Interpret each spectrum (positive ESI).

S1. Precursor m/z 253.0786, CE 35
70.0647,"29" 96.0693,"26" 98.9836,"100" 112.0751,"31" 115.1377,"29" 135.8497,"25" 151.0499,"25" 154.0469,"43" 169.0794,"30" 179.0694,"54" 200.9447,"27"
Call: Ion C9H14N2NaO5+, likely [M+Na]+ of C9H14N2O5; structure open. This ion alone may not settle the call. tR 180 s.
Fragment ions: 154.0469 C5H9NNaO3+ | 151.0499 C7H7N2O2+ | 112.0751 C6H10NO+ | 70.0647 C4H8N+

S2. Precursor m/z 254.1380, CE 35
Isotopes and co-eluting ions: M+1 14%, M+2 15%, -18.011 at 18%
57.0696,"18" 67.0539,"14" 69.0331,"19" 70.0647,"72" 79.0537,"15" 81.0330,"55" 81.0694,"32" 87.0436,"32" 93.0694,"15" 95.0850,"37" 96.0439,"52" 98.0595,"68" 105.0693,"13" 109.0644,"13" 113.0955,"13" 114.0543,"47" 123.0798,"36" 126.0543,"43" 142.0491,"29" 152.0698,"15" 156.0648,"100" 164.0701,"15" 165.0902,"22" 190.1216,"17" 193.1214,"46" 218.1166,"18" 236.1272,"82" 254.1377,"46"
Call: Ion formula C13H20NO4+; adduct and structure open. tR 180 s.
Fragment ions: 254.1377 precursor | 236.1272 C13H18NO3+ | 218.1166 C13H16NO2+ | 193.1214 C12H17O2+ | 190.1216 C12H16NO+ | 165.0902 C10H13O2+ | 164.0701 C9H10NO2+ | 156.0648 C7H10NO3+ | 152.0698 C8H10NO2+ | 142.0491 C6H8NO3+ | 126.0543 C6H8NO2+ | 123.0798 C8H11O+ | 114.0543 C5H8NO2+ | 113.0955 C7H13O+ | 109.0644 C7H9O+ | 105.0693 C8H9+ | 98.0595 C5H8NO+ | 96.0439 C5H6NO+ | 95.0850 C7H11+ | 93.0694 C7H9+ | 87.0436 C4H7O2+ | 81.0694 C6H9+ | 81.0330 C5H5O+ | 79.0537 C6H7+ | 70.0647 C4H8N+ | 69.0331 C4H5O+ | 67.0539 C5H7+ | 57.0696 C4H9+

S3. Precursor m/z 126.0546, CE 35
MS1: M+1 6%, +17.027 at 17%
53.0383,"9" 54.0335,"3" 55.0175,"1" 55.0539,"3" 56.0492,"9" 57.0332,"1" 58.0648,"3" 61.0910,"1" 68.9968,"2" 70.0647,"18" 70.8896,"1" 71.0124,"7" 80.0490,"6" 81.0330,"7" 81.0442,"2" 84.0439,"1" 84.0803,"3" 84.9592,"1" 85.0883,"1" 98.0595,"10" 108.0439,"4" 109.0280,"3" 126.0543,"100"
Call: Ion formula C6H8NO2+; adduct and structure open. tR 181 s.
Fragment ions: 126.0543 precursor | 109.0280 C6H5O2+ | 108.0439 C6H6NO+ | 98.0595 C5H8NO+ | 84.0439 C4H6NO+ | 81.0330 C5H5O+ | 80.0490 C5H6N+ | 71.0124 C3H3O2+ | 70.0647 C4H8N+ | 68.9968 C3HO2+ | 57.0332 C3H5O+ | 56.0492 C3H6N+ | 55.0539 C4H7+ | 55.0175 C3H3O+ | 54.0335 C3H4N+ | 53.0383 C4H5+

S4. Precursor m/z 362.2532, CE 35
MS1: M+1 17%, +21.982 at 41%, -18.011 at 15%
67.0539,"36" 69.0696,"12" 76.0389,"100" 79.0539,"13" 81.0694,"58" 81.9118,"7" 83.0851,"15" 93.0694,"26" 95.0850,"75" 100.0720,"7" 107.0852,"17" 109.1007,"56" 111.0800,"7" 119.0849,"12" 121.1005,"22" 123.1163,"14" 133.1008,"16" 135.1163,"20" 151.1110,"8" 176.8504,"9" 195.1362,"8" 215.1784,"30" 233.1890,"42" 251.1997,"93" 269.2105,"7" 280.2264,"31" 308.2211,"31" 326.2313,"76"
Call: Ion C18H36NO6+, likely [M+H]+ of C18H35NO6; structure open. tR 181 s.
Fragment ions: 326.2313 C18H32NO4+ | 308.2211 C18H30NO3+ | 280.2264 C17H30NO2+ | 269.2105 C16H29O3+ | 251.1997 C16H27O2+ | 233.1890 C16H25O+ | 215.1784 C16H23+ | 195.1362 C12H19O2+ | 151.1110 C10H15O+ | 135.1163 C10H15+ | 133.1008 C10H13+ | 123.1163 C9H15+ | 121.1005 C9H13+ | 119.0849 C9H11+ | 111.0800 C7H11O+ | 109.1007 C8H13+ | 107.0852 C8H11+ | 95.0850 C7H11+ | 93.0694 C7H9+ | 83.0851 C6H11+ | 81.0694 C6H9+ | 79.0539 C6H7+ | 76.0389 C2H6NO2+ | 69.0696 C5H9+ | 67.0539 C5H7+
Chance of each structure for C18H35NO6 [M+H]+: 16% O=C(O)CNC(=O)CCCCCCCC(O)C(O)CCCCCCO (in silico) | 84% not listed

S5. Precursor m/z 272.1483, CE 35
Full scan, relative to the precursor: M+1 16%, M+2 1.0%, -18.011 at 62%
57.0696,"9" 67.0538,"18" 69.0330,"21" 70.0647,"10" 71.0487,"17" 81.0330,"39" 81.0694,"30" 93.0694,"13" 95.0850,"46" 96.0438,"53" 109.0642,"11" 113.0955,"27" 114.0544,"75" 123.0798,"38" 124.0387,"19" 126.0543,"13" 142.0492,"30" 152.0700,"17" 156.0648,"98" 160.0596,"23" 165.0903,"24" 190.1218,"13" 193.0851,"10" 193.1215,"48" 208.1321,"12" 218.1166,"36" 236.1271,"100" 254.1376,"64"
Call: Ion formula C13H22NO5+; adduct and structure open. tR 182 s.
Fragment ions: 254.1376 C13H20NO4+ | 236.1271 C13H18NO3+ | 218.1166 C13H16NO2+ | 208.1321 C12H18NO2+ | 193.1215 C12H17O2+ | 193.0851 C11H13O3+ | 190.1218 C12H16NO+ | 165.0903 C10H13O2+ | 160.0596 C6H10NO4+ | 156.0648 C7H10NO3+ | 152.0700 C8H10NO2+ | 142.0492 C6H8NO3+ | 126.0543 C6H8NO2+ | 124.0387 C6H6NO2+ | 123.0798 C8H11O+ | 114.0544 C5H8NO2+ | 113.0955 C7H13O+ | 109.0642 C7H9O+ | 96.0438 C5H6NO+ | 95.0850 C7H11+ | 93.0694 C7H9+ | 81.0694 C6H9+ | 81.0330 C5H5O+ | 71.0487 C4H7O+ | 70.0647 C4H8N+ | 69.0330 C4H5O+ | 67.0538 C5H7+ | 57.0696 C4H9+

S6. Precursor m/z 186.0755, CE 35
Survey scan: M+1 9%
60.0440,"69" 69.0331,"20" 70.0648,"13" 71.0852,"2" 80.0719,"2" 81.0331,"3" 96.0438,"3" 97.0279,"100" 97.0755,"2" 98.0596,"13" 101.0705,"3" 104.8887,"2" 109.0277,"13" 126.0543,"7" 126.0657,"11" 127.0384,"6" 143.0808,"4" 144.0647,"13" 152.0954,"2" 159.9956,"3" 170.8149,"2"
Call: Ion formula C8H12NO4+; adduct and structure open. tR 183 s.
Fragment ions: 144.0647 C6H10NO3+ | 127.0384 C6H7O3+ | 126.0543 C6H8NO2+ | 109.0277 C6H5O2+ | 98.0596 C5H8NO+ | 97.0279 C5H5O2+ | 70.0648 C4H8N+ | 69.0331 C4H5O+ | 60.0440 C2H6NO+

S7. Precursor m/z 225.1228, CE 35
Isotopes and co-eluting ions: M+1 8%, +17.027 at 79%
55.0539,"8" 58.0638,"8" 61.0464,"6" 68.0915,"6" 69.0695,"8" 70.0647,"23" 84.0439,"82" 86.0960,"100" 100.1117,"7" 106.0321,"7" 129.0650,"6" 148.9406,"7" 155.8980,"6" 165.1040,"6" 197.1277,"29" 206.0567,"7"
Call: Ion formula C11H17N2O3+; adduct and structure open. tR 184 s.
Fragment ions: 197.1277 C10H17N2O2+ | 129.0650 C5H9N2O2+ | 100.1117 C6H14N+ | 86.0960 C5H12N+ | 84.0439 C4H6NO+ | 70.0647 C4H8N+ | 69.0695 C5H9+ | 55.0539 C4H7+
Chance of each structure: 14% Pyroglutamylleucine, CC(C)CC(NC(=O)C1CCC(=O)N1)C(=O)O as [M+H-H2O]+ | 13% CC(C)CC1NC(=O)C(CCC(=O)O)NC1=O as [M+H-H2O]+ | 3% CC(C)CC1NC(=O)C2CC(=O)CN2C1=O as [M+H]+ (in silico) | 70% not listed

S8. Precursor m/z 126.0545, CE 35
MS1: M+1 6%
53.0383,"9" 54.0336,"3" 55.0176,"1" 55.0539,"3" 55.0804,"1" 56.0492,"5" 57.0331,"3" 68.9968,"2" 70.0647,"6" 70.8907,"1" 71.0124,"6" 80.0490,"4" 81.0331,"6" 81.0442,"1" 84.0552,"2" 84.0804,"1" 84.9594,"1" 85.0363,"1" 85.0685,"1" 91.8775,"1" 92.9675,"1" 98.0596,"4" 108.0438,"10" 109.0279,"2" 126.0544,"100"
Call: Ion formula C6H8NO2+; adduct and structure open. tR 184 s.
Fragment ions: 126.0544 precursor | 109.0279 C6H5O2+ | 108.0438 C6H6NO+ | 98.0596 C5H8NO+ | 81.0331 C5H5O+ | 80.0490 C5H6N+ | 71.0124 C3H3O2+ | 70.0647 C4H8N+ | 68.9968 C3HO2+ | 57.0331 C3H5O+ | 56.0492 C3H6N+ | 55.0539 C4H7+ | 55.0176 C3H3O+ | 54.0336 C3H4N+ | 53.0383 C4H5+

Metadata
Organism: Homo sapiens
Instrument: Obitrap ID-X Tribrid
Study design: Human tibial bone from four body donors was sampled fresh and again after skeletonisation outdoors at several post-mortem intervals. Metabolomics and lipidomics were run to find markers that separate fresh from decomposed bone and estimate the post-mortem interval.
Run details: clinical group: deceased body donor; decomposition stage: Skeletonised; material: tibial bone; method: HILIC, positive ESI, metabolomics; time: 834 days post-mortem
Data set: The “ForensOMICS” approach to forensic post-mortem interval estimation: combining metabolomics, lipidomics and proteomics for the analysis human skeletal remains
